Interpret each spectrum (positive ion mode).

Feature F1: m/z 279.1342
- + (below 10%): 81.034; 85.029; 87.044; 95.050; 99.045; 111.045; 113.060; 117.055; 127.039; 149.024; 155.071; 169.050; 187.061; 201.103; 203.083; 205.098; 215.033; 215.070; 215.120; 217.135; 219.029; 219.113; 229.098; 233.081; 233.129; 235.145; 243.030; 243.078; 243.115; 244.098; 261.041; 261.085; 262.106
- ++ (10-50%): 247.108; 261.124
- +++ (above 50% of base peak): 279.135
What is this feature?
Likely formula C14H18N2O4 ([M+H]+, ion C14H19N2O4+). RT = 148 s.
Annotated peaks: 279.135 C14H19N2O4+ precursor | 261.124 C14H17N2O3+ loss of H2O | 247.108 C13H15N2O3+ loss of CH4O | 244.098 C14H14NO3+ loss of H2O + NH3 | 243.115 C14H15N2O2+ loss of 2 H2O | 235.145 C13H19N2O2+ loss of CO2 | 233.129 C13H17N2O2+ loss of CH2O2 | 233.081 C13H13O4+ loss of CH6N2 | 229.098 C13H13N2O2+ loss of CH6O2 | 219.113 C12H15N2O2+ loss of C2H4O2 | 217.135 C13H17N2O+ loss of CH2O3 | 215.120 C13H15N2O+ loss of CH2O2 + H2O | 215.070 C13H11O3+ loss of CH8N2O | 205.098 C11H13N2O2+ loss of C3H6O2 | 203.083 C11H11N2O2+ loss of C3H8O2 | 201.103 C12H13N2O+ loss of C2H6O3 | 169.050 C8H9O4+ loss of C6H10N2 | 155.071 C8H11O3+ loss of C6H8N2O | 149.024 C8H5O3+ loss of C6H14N2O | 127.039 C6H7O3+ loss of C8H12N2O | 117.055 C5H9O3+ loss of C9H10N2O | 113.060 C6H9O2+ loss of C8H10N2O2 | 111.045 C6H7O2+ loss of C8H12N2O2 | 99.045 C5H7O2+ loss of C9H12N2O2 | 95.050 C6H7O+ loss of C8H12N2O3 | 87.044 C4H7O2+ loss of C10H12N2O2 | 85.029 C4H5O2+ loss of C10H14N2O2 | 81.034 C5H5O+ loss of C9H14N2O3

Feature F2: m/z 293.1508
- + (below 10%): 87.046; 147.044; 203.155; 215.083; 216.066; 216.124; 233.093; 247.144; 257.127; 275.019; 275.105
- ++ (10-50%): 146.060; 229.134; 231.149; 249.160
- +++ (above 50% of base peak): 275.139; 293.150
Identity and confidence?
Likely formula C15H20N2O4 ([M+H]+, ion C15H21N2O4+). RT = 150 s.
Annotated peaks: 293.150 C15H21N2O4+ precursor | 275.139 C15H19N2O3+ loss of H2O | 249.160 C14H21N2O2+ loss of CO2 | 247.144 C14H19N2O2+ loss of CH2O2 | 231.149 C14H19N2O+ loss of CH2O3 | 229.134 C14H17N2O+ loss of CH2O2 + H2O | 216.124 C10H18NO4+ loss of C5H3N | 203.155 C13H19N2+ loss of C2H2O4 | 147.044 C9H7O2+ loss of C6H14N2O2 | 146.060 C9H8NO+ loss of C6H13NO3

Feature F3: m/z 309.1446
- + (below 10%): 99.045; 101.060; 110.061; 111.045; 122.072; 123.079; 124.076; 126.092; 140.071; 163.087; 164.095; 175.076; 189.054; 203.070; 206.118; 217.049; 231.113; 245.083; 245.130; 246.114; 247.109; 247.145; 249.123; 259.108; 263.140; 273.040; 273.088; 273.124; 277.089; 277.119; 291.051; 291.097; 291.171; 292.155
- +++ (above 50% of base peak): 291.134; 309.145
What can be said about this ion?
Likely formula C15H20N2O5 ([M+H]+, ion C15H21N2O5+). RT = 152 s.
Annotated peaks: 309.145 C15H21N2O5+ precursor | 291.134 C15H19N2O4+ loss of H2O | 277.119 C14H17N2O4+ loss of CH4O | 273.124 C15H17N2O3+ loss of 2 H2O | 263.140 C14H19N2O3+ loss of CH2O2 | 259.108 C14H15N2O3+ loss of CH6O2 | 249.123 C13H17N2O3+ loss of C2H4O2 | 247.145 C14H19N2O2+ loss of CH2O3 | 247.109 C13H15N2O3+ loss of C2H6O2 | 246.114 C14H16NO3+ loss of CH5NO2 | 245.130 C14H17N2O2+ loss of CH2O2 + H2O | 245.083 C14H13O4+ loss of CH8N2O | 231.113 C13H15N2O2+ loss of C2H6O3 | 217.049 C12H9O4+ loss of C3H12N2O | 206.118 C12H16NO2+ loss of C3H5NO3 | 203.070 C12H11O3+ loss of C3H10N2O2 | 175.076 C11H11O2+ loss of C4H10N2O3 | 163.087 C9H11N2O+ loss of C6H10O4 | 140.071 C7H10NO2+ loss of C8H11NO3 | 126.092 C7H12NO+ loss of C8H9NO4 | 124.076 C7H10NO+ loss of C8H11NO4 | 111.045 C6H7O2+ loss of C9H14N2O3 | 110.061 C6H8NO+ loss of C9H13NO4 | 101.060 C5H9O2+ | 99.045 C5H7O2+

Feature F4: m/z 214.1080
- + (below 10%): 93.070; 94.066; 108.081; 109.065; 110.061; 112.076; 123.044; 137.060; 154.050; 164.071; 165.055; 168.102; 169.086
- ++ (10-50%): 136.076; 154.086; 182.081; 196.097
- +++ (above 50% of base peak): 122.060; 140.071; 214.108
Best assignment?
Likely formula C10H15NO4 ([M+H]+, ion C10H16NO4+). RT = 153 s.
Annotated peaks: 214.108 C10H16NO4+ precursor | 196.097 C10H14NO3+ loss of H2O | 182.081 C9H12NO3+ loss of CH4O | 169.086 C9H13O3+ loss of CH3NO | 168.102 C9H14NO2+ loss of CH2O2 | 165.055 C9H9O3+ loss of CH7NO | 164.071 C9H10NO2+ loss of CH6O2 | 154.086 C8H12NO2+ loss of C2H4O2 | 140.071 C7H10NO2+ loss of C3H6O2 | 136.076 C8H10NO+ loss of C2H6O3 | 122.060 C7H8NO+ loss of C3H8O3 | 110.061 C6H8NO+ loss of C4H8O3 | 108.081 C7H10N+ loss of C3H6O4 | 94.066 C6H8N+ loss of C4H8O4

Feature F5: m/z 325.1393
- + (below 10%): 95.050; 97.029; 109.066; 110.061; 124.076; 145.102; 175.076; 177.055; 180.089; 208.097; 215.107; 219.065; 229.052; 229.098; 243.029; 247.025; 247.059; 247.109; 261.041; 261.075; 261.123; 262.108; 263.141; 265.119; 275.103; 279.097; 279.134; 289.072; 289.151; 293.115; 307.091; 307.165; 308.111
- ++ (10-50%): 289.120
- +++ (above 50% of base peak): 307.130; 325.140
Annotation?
Tentative composition C15H21N2O6+. RT = 153 s.
Candidates for C15H20N2O6 [M+H]+, with the chance of each: Quinoxalinedione + 2Methyl +, Cc1cc2[nH]c(=O)c(=O)n(CC(O)C(O)C(O)CO)c2cc1C (10%) | none of these (90%)
Annotated peaks: 325.140 C15H21N2O6+ precursor | 307.130 C15H19N2O5+ loss of H2O | 293.115 C14H17N2O5+ loss of CH4O | 289.120 C15H17N2O4+ loss of 2 H2O | 279.134 C14H19N2O4+ loss of CH2O2 | 279.097 C13H15N2O5+ loss of C2H6O | 275.103 C14H15N2O4+ loss of CH6O2 | 265.119 C13H17N2O4+ loss of C2H4O2 | 263.141 C14H19N2O3+ loss of CH2O3 | 262.108 C14H16NO4+ loss of CH5NO2 | 261.123 C14H17N2O3+ loss of CH2O2 + H2O | 247.109 C13H15N2O3+ loss of C2H6O3 | 247.059 C13H11O5+ loss of C2H10N2O | 229.098 C13H13N2O2+ loss of C2H8O4 | 229.052 C13H9O4+ loss of C2H12N2O2 | 219.065 C12H11O4+ loss of C3H10N2O2 | 215.107 C14H15O2+ loss of CH6N2O4 | 208.097 C11H14NO3+ loss of C4H7NO3 | 180.089 C9H12N2O2+• | 177.055 C10H9O3+ loss of C5H12N2O3 | 175.076 C11H11O2+ loss of C4H10N2O4 | 145.102 C11H13+ loss of C4H8N2O6 | 124.076 C7H10NO+ | 110.061 C6H8NO+ | 109.066 C7H9O+ | 97.029 C5H5O2+ | 95.050 C6H7O+

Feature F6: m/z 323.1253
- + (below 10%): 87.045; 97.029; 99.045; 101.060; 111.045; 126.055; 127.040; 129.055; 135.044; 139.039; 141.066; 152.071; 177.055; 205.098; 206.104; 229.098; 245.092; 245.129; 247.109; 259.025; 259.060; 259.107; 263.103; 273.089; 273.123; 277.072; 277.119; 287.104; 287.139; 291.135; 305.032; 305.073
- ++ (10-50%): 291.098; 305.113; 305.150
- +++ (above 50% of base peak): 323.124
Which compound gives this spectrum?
Ion formula C15H19N2O6+; adduct and structure open. RT = 154 s.
Annotated peaks: 323.124 C15H19N2O6+ precursor | 305.113 C15H17N2O5+ loss of H2O | 291.098 C14H15N2O5+ loss of CH4O | 287.104 C15H15N2O4+ loss of 2 H2O | 277.119 C14H17N2O4+ loss of CH2O2 | 277.072 C14H13O6+ loss of CH6N2 | 273.089 C14H13N2O4+ loss of CH6O2 | 263.103 C13H15N2O4+ loss of C2H4O2 | 259.107 C11H17NO6+• | 259.060 C14H11O5+ loss of CH8N2O | 247.109 C13H15N2O3+ loss of C2H4O3 | 245.129 C14H17N2O2+ loss of CH2O4 | 245.092 C13H13N2O3+ loss of C2H6O3 | 229.098 C13H13N2O2+ loss of C2H6O4 | 205.098 C11H13N2O2+ loss of C4H6O4 | 177.055 C10H9O3+ loss of C5H10N2O3 | 152.071 C8H10NO2+ loss of C7H9NO4 | 141.066 C6H9N2O2+ loss of C9H10O4 | 139.039 C7H7O3+ loss of C8H12N2O3 | 135.044 C8H7O2+ loss of C7H12N2O4 | 129.055 C6H9O3+ loss of C9H10N2O3 | 127.040 C6H7O3+ loss of C9H12N2O3 | 126.055 C6H8NO2+ loss of C9H11NO4 | 111.045 C6H7O2+ | 101.060 C5H9O2+ | 99.045 C5H7O2+ | 97.029 C5H5O2+ | 87.045 C4H7O2+

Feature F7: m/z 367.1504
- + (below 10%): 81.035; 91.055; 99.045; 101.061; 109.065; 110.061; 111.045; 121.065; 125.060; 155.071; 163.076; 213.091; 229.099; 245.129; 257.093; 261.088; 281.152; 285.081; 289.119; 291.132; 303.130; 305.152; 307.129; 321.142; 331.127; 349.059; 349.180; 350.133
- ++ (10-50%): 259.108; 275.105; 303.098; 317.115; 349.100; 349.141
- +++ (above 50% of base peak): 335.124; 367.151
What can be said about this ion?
Likely formula C17H22N2O7 ([M+H]+, ion C17H23N2O7+). RT = 158 s.
Annotated peaks: 367.151 C17H23N2O7+ precursor | 349.141 C17H21N2O6+ loss of H2O | 335.124 C16H19N2O6+ loss of CH4O | 317.115 C16H17N2O5+ loss of CH6O2 | 307.129 C15H19N2O5+ loss of C2H4O2 | 305.152 C16H21N2O4+ loss of CH2O3 | 303.098 C15H15N2O5+ loss of C2H8O2 | 289.119 C15H17N2O4+ loss of C2H6O3 | 281.152 C14H21N2O4+ loss of C3H2O3 | 275.105 C14H15N2O4+ loss of C3H8O3 | 261.088 C13H13N2O4+ loss of C4H10O3 | 259.108 C14H15N2O3+ loss of C3H8O4 | 257.093 C14H13N2O3+ loss of C3H10O4 | 245.129 C14H17N2O2+ loss of C3H6O5 | 229.099 C13H13N2O2+ loss of C4H10O5 | 213.091 C14H13O2+ loss of C3H10N2O5 | 163.076 C10H11O2+ | 155.071 C8H11O3+ | 125.060 C7H9O2+ | 121.065 C8H9O+ | 111.045 C6H7O2+ | 110.061 C6H8NO+ | 109.065 C7H9O+ | 101.061 C5H9O2+ | 99.045 C5H7O2+ | 91.055 C7H7+ | 81.035 C5H5O+

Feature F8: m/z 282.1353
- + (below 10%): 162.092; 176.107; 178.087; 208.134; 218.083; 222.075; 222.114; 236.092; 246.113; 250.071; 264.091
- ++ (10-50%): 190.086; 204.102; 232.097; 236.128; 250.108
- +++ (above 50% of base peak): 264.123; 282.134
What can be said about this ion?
Likely formula C14H19NO5 ([M+H]+, ion C14H20NO5+). RT = 158 s.
Annotated peaks: 282.134 C14H20NO5+ precursor | 264.123 C14H18NO4+ loss of H2O | 250.108 C13H16NO4+ loss of CH4O | 236.128 C13H18NO3+ loss of CH2O2 | 232.097 C13H14NO3+ loss of CH6O2 | 222.114 C12H16NO3+ loss of C2H4O2 | 204.102 C12H14NO2+ loss of C2H6O3 | 190.086 C11H12NO2+ loss of C3H8O3 | 176.107 C11H14NO+ loss of C3H6O4 | 162.092 C10H12NO+ loss of C4H8O4

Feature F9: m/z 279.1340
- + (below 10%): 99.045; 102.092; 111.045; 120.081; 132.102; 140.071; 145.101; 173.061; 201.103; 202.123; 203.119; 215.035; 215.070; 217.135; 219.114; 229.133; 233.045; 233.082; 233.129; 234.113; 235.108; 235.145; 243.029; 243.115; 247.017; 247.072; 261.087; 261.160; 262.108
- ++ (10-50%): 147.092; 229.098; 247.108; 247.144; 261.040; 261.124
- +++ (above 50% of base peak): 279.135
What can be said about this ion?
Tentative composition C14H19N2O4+. RT = 159 s.
Annotated peaks: 279.135 C14H19N2O4+ precursor | 262.108 C14H16NO4+ loss of NH3 | 261.124 C14H17N2O3+ loss of H2O | 247.108 C13H15N2O3+ loss of CH4O | 243.115 C14H15N2O2+ loss of 2 H2O | 235.145 C13H19N2O2+ loss of CO2 | 235.108 C12H15N2O3+ loss of C2H4O | 234.113 C13H16NO3+ loss of CH3NO | 233.129 C13H17N2O2+ loss of CH2O2 | 233.082 C13H13O4+ loss of CH6N2 | 229.098 C13H13N2O2+ loss of CH6O2 | 219.114 C12H15N2O2+ loss of C2H4O2 | 217.135 C13H17N2O+ loss of CH2O3 | 215.070 C13H11O3+ loss of CH8N2O | 203.119 C12H15N2O+ loss of C2H4O3 | 202.123 C13H16NO+ loss of CH3NO3 | 201.103 C12H13N2O+ loss of C2H6O3 | 173.061 C11H9O2+ loss of C3H10N2O2 | 147.092 C9H11N2+ loss of C5H8O4 | 145.101 C11H13+ loss of C3H6N2O4 | 140.071 C7H10NO2+ loss of C7H9NO2 | 132.102 C6H14NO2+ loss of C8H5NO2 | 120.081 C8H10N+ loss of C6H9NO4 | 111.045 C6H7O2+ loss of C8H12N2O2 | 102.092 C5H12NO+ loss of C9H7NO3 | 99.045 C5H7O2+ loss of C9H12N2O2

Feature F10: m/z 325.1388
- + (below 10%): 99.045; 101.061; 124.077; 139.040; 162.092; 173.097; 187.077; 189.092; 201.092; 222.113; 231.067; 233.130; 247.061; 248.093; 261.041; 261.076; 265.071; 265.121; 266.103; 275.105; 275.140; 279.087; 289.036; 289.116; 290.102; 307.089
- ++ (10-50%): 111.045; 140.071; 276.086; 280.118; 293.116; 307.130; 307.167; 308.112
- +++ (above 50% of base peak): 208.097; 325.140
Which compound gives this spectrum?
Ion formula C15H21N2O6+; adduct and structure open. RT = 160 s.
Annotated peaks: 325.140 C15H21N2O6+ precursor | 308.112 C15H18NO6+ loss of NH3 | 307.130 C15H19N2O5+ loss of H2O | 293.116 C14H17N2O5+ loss of CH4O | 290.102 C15H16NO5+ loss of H2O + NH3 | 280.118 C14H18NO5+ loss of CH3NO | 279.087 C14H15O6+ loss of CH6N2 | 276.086 C14H14NO5+ loss of CH7NO | 275.105 C14H15N2O4+ loss of CH6O2 | 266.103 C13H16NO5+ loss of C2H5NO | 265.121 C13H17N2O4+ loss of C2H4O2 | 265.071 C13H13O6+ loss of C2H8N2 | 261.076 C14H13O5+ loss of CH8N2O | 248.093 C13H14NO4+ loss of C2H7NO2 | 247.061 C13H11O5+ loss of C2H10N2O | 233.130 C13H17N2O2+ loss of C2H4O4 | 231.067 C13H11O4+ loss of C2H10N2O2 | 222.113 C12H16NO3+ loss of C3H5NO3 | 208.097 C11H14NO3+ loss of C4H7NO3 | 201.092 C13H13O2+ loss of C2H8N2O4 | 189.092 C12H13O2+ loss of C3H8N2O4 | 187.077 C12H11O2+ loss of C3H10N2O4 | 173.097 C12H13O+ loss of C3H8N2O5 | 162.092 C10H12NO+ loss of C5H9NO5 | 140.071 C7H10NO2+ loss of C8H11NO4 | 139.040 C7H7O3+ loss of C8H14N2O3 | 124.077 C7H10NO+ | 111.045 C6H7O2+ | 101.061 C5H9O2+ | 99.045 C5H7O2+

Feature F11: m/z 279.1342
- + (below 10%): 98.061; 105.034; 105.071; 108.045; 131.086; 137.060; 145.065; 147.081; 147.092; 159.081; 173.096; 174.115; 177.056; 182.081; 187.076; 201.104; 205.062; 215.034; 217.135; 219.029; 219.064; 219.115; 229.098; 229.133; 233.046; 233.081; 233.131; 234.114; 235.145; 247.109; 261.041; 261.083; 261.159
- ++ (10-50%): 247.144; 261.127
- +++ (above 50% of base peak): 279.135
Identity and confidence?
Ion formula C14H19N2O4+; adduct and structure open. RT = 165 s.
Annotated peaks: 279.135 C14H19N2O4+ precursor | 261.127 C14H17N2O3+ loss of H2O | 247.109 C13H15N2O3+ loss of CH4O | 235.145 C13H19N2O2+ loss of CO2 | 234.114 C13H16NO3+ loss of CH3NO | 233.131 C13H17N2O2+ loss of CH2O2 | 233.081 C13H13O4+ loss of CH6N2 | 229.098 C13H13N2O2+ loss of CH6O2 | 219.115 C12H15N2O2+ loss of C2H4O2 | 217.135 C13H17N2O+ loss of CH2O3 | 205.062 C10H9N2O3+ loss of C4H10O | 201.104 C12H13N2O+ loss of C2H6O3 | 187.076 C12H11O2+ loss of C2H8N2O2 | 182.081 C9H12NO3+ loss of C5H7NO | 177.056 C10H9O3+ loss of C4H10N2O | 174.115 C11H14N2+• | 173.096 C12H13O+ loss of C2H6N2O3 | 159.081 C11H11O+ loss of C3H8N2O3 | 147.092 C9H11N2+ loss of C5H8O4 | 147.081 C10H11O+ loss of C4H8N2O3 | 145.065 C10H9O+ loss of C4H10N2O3 | 137.060 C8H9O2+ loss of C6H10N2O2 | 131.086 C10H11+ loss of C4H8N2O4 | 108.045 C6H6NO+ loss of C8H13NO3 | 105.071 C8H9+ loss of C6H10N2O4 | 105.034 C7H5O+ loss of C7H14N2O3 | 98.061 C5H8NO+ loss of C9H11NO3

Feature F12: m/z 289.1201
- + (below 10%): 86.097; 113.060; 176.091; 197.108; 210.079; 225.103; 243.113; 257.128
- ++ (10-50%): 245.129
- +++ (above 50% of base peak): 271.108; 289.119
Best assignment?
Likely formula C15H16N2O4 ([M+H]+, ion C15H17N2O4+). RT = 165 s.
Annotated peaks: 289.119 C15H17N2O4+ precursor | 271.108 C15H15N2O3+ loss of H2O | 245.129 C14H17N2O2+ loss of CO2 | 243.113 C14H15N2O2+ loss of CH2O2 | 225.103 C14H13N2O+ loss of CH2O2 + H2O | 197.108 C13H13N2+ loss of C2H4O4

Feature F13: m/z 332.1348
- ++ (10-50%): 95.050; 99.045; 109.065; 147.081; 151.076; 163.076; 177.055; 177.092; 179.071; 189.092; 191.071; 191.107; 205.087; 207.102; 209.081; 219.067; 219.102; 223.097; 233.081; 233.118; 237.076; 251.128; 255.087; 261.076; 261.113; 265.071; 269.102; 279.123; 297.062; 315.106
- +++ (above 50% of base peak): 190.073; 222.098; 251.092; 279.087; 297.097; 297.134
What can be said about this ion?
Ion formula C14H22NO8+; adduct and structure open. RT = 169 s.
Annotated peaks: 297.097 C14H17O7+ loss of H2O + NH3 | 279.087 C14H15O6+ loss of 2 H2O + NH3 | 269.102 C13H17O6+ loss of CH5NO2 | 265.071 C13H13O6+ loss of CH9NO2 | 261.076 C14H13O5+ loss of H9NO3 | 255.087 C12H15O6+ loss of C2H7NO2 | 251.092 C13H15O5+ loss of CH7NO3 | 237.076 C12H13O5+ loss of C2H9NO3 | 233.081 C13H13O4+ loss of CH9NO4 | 223.097 C12H15O4+ loss of C2H7NO4 | 222.098 C8H16NO6+ loss of C6H6O2 | 219.102 C13H15O3+ loss of CH7NO5 | 219.067 C12H11O4+ loss of C2H11NO4 | 209.081 C11H13O4+ loss of C3H9NO4 | 207.102 C12H15O3+ loss of C2H7NO5 | 205.087 C12H13O3+ loss of C2H9NO5 | 191.107 C12H15O2+ loss of C2H7NO6 | 191.071 C11H11O3+ loss of C3H11NO5 | 190.073 C7H12NO5+ loss of C7H10O3 | 189.092 C12H13O2+ loss of C2H9NO6 | 179.071 C10H11O3+ loss of C4H11NO5 | 177.092 C11H13O2+ loss of C3H9NO6 | 177.055 C10H9O3+ loss of C4H13NO5 | 163.076 C10H11O2+ loss of C4H11NO6 | 151.076 C9H11O2+ loss of C5H11NO6 | 147.081 C10H11O+ loss of C4H11NO7 | 109.065 C7H9O+ | 99.045 C5H7O2+ | 95.050 C6H7O+

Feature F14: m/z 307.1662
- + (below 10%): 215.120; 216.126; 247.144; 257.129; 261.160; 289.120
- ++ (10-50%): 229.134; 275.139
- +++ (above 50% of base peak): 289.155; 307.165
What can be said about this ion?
Ion formula C16H23N2O4+; adduct and structure open. RT = 171 s.
Annotated peaks: 307.165 C16H23N2O4+ precursor | 289.155 C16H21N2O3+ loss of H2O | 275.139 C15H19N2O3+ loss of CH4O | 261.160 C15H21N2O2+ loss of CH2O2 | 257.129 C15H17N2O2+ loss of CH6O2 | 247.144 C14H19N2O2+ loss of C2H4O2 | 229.134 C14H17N2O+ loss of C2H6O3

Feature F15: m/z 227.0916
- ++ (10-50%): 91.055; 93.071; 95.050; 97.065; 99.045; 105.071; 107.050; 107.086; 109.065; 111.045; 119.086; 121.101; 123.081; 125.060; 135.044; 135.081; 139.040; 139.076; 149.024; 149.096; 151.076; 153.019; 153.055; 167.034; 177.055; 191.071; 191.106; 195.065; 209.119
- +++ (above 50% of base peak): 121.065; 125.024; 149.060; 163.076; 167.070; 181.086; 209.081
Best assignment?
Likely formula C11H14O5 ([M+H]+, ion C11H15O5+). RT = 173 s.
Annotated peaks: 209.081 C11H13O4+ loss of H2O | 195.065 C10H11O4+ loss of CH4O | 191.071 C11H11O3+ loss of 2 H2O | 181.086 C10H13O3+ loss of CH2O2 | 177.055 C10H9O3+ loss of CH6O2 | 167.070 C9H11O3+ loss of C2H4O2 | 167.034 C8H7O4+ loss of C3H8O | 163.076 C10H11O2+ loss of CH2O2 + H2O | 153.055 C8H9O3+ loss of C3H6O2 | 153.019 C7H5O4+ loss of C4H10O | 151.076 C9H11O2+ loss of C2H4O3 | 149.096 C10H13O+ loss of CH2O4 | 149.060 C9H9O2+ loss of C2H6O3 | 149.024 C8H5O3+ loss of C3H10O2 | 139.076 C8H11O2+ loss of C3H4O3 | 139.040 C7H7O3+ loss of C4H8O2 | 135.081 C9H11O+ loss of C2H4O4 | 135.044 C8H7O2+ loss of C3H8O3 | 125.060 C7H9O2+ loss of C4H6O3 | 125.024 C6H5O3+ loss of C5H10O2 | 123.081 C8H11O+ loss of C3H4O4 | 121.101 C9H13+ loss of C2H2O5 | 121.065 C8H9O+ loss of C3H6O4 | 119.086 C9H11+ loss of C2H4O5 | 111.045 C6H7O2+ loss of C5H8O3 | 109.065 C7H9O+ loss of C4H6O4 | 107.086 C8H11+ loss of C3H4O5 | 107.050 C7H7O+ loss of C4H8O4 | 105.071 C8H9+ loss of C3H6O5 | 99.045 C5H7O2+ loss of C6H8O3 | 97.065 C6H9O+ loss of C5H6O4 | 95.050 C6H7O+ loss of C5H8O4 | 93.071 C7H9+ loss of C4H6O5 | 91.055 C7H7+ loss of C4H8O5

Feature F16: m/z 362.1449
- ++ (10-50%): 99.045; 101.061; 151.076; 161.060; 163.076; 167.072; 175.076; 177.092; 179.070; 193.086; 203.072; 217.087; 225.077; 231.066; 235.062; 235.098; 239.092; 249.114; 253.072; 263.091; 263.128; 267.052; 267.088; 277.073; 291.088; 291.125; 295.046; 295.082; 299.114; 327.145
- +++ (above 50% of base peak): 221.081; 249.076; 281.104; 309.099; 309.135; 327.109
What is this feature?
Likely formula C15H20O9 ([M+NH4]+, ion C15H24NO9+). RT = 178 s.
Annotated peaks: 327.109 C15H19O8+ loss of H2O + NH3 | 309.099 C15H17O7+ loss of 2 H2O + NH3 | 299.114 C14H19O7+ loss of CH5NO2 | 295.082 C14H15O7+ loss of CH9NO2 | 291.088 C15H15O6+ loss of H9NO3 | 281.104 C14H17O6+ loss of CH7NO3 | 277.073 C14H13O6+ loss of CH11NO3 | 267.088 C13H15O6+ loss of C2H9NO3 | 267.052 C12H11O7+ loss of C3H13NO2 | 263.091 C14H15O5+ loss of CH9NO4 | 253.072 C12H13O6+ loss of C3H11NO3 | 249.114 C14H17O4+ loss of CH7NO5 | 249.076 C13H13O5+ loss of C2H11NO4 | 239.092 C12H15O5+ loss of C3H9NO4 | 235.098 C13H15O4+ loss of C2H9NO5 | 235.062 C12H11O5+ loss of C3H13NO4 | 231.066 C13H11O4+ loss of C2H13NO5 | 225.077 C11H13O5+ loss of C4H11NO4 | 221.081 C12H13O4+ loss of C3H11NO5 | 217.087 C13H13O3+ loss of C2H11NO6 | 203.072 C12H11O3+ loss of C3H13NO6 | 193.086 C11H13O3+ loss of C4H11NO6 | 179.070 C10H11O3+ loss of C5H13NO6 | 177.092 C11H13O2+ loss of C4H11NO7 | 175.076 C11H11O2+ loss of C4H13NO7 | 167.072 C9H11O3+ loss of C6H13NO6 | 163.076 C10H11O2+ loss of C5H13NO7 | 161.060 C10H9O2+ | 151.076 C9H11O2+ | 101.061 C5H9O2+ | 99.045 C5H7O2+

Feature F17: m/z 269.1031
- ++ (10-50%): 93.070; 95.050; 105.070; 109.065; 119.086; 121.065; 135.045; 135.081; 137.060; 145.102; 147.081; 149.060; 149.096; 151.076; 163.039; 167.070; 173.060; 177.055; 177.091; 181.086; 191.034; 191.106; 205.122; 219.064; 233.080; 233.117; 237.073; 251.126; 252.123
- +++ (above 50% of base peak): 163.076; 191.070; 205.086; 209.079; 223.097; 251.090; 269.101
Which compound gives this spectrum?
Ion formula C13H17O6+; adduct and structure open. RT = 181 s.
Annotated peaks: 269.101 C13H17O6+ precursor | 233.080 C13H13O4+ loss of 2 H2O | 223.097 C12H15O4+ loss of CH2O2 | 205.086 C12H13O3+ loss of CH2O2 + H2O | 191.070 C11H11O3+ loss of C2H6O3 | 191.034 C10H7O4+ loss of C3H10O2 | 181.086 C10H13O3+ loss of C3H4O3 | 177.091 C11H13O2+ loss of C2H4O4 | 177.055 C10H9O3+ loss of C3H8O3 | 173.060 C11H9O2+ loss of C2H8O4 | 167.070 C9H11O3+ loss of C4H6O3 | 163.076 C10H11O2+ loss of C3H6O4 | 163.039 C9H7O3+ loss of C4H10O3 | 151.076 C9H11O2+ loss of C4H6O4 | 149.096 C10H13O+ loss of C3H4O5 | 149.060 C9H9O2+ loss of C4H8O4 | 147.081 C10H11O+ loss of C3H6O5 | 145.102 C11H13+ loss of C2H4O6 | 137.060 C8H9O2+ loss of C5H8O4 | 135.081 C9H11O+ loss of C4H6O5 | 135.045 C8H7O2+ loss of C5H10O4 | 121.065 C8H9O+ loss of C5H8O5 | 119.086 C9H11+ loss of C4H6O6 | 109.065 C7H9O+ loss of C6H8O5 | 105.070 C8H9+ loss of C5H8O6 | 95.050 C6H7O+ loss of C7H10O5 | 93.070 C7H9+ loss of C6H8O6

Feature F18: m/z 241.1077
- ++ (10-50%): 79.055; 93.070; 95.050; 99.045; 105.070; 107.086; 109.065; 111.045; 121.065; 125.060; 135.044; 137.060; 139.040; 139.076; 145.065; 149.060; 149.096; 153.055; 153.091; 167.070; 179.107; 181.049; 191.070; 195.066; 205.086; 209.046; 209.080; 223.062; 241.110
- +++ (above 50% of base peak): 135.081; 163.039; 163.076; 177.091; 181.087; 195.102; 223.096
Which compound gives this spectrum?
Ion formula C12H17O5+; adduct and structure open. RT = 184 s.
Annotated peaks: 241.110 C12H17O5+ precursor | 223.096 C12H15O4+ loss of H2O | 205.086 C12H13O3+ loss of 2 H2O | 195.102 C11H15O3+ loss of CH2O2 | 195.066 C10H11O4+ loss of C2H6O | 191.070 C11H11O3+ loss of CH6O2 | 181.087 C10H13O3+ loss of C2H4O2 | 179.107 C11H15O2+ loss of CH2O3 | 177.091 C11H13O2+ loss of CH2O2 + H2O | 167.070 C9H11O3+ loss of C3H6O2 | 163.076 C10H11O2+ loss of C2H6O3 | 163.039 C9H7O3+ loss of C3H10O2 | 153.091 C9H13O2+ loss of C3H4O3 | 153.055 C8H9O3+ loss of C4H8O2 | 149.096 C10H13O+ loss of C2H4O4 | 149.060 C9H9O2+ loss of C3H8O3 | 145.065 C10H9O+ loss of C2H8O4 | 139.076 C8H11O2+ loss of C4H6O3 | 139.040 C7H7O3+ loss of C5H10O2 | 137.060 C8H9O2+ loss of C4H8O3 | 135.081 C9H11O+ loss of C3H6O4 | 135.044 C8H7O2+ loss of C4H10O3 | 125.060 C7H9O2+ loss of C5H8O3 | 121.065 C8H9O+ loss of C4H8O4 | 111.045 C6H7O2+ loss of C6H10O3 | 109.065 C7H9O+ loss of C5H8O4 | 107.086 C8H11+ loss of C4H6O5 | 105.070 C8H9+ loss of C4H8O5 | 99.045 C5H7O2+ loss of C7H10O3 | 95.050 C6H7O+ loss of C6H10O4 | 93.070 C7H9+ loss of C5H8O5 | 79.055 C6H7+ loss of C6H10O5

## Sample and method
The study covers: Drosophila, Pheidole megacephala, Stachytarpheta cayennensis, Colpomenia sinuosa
MS platform: Q Exactive
Preparation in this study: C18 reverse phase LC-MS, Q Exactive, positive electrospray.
Latitude and longitude as deposited: 21.64 N, 158.06 W
Extract: methanol (100%)
Material: seawater dissolved organic matter
Method: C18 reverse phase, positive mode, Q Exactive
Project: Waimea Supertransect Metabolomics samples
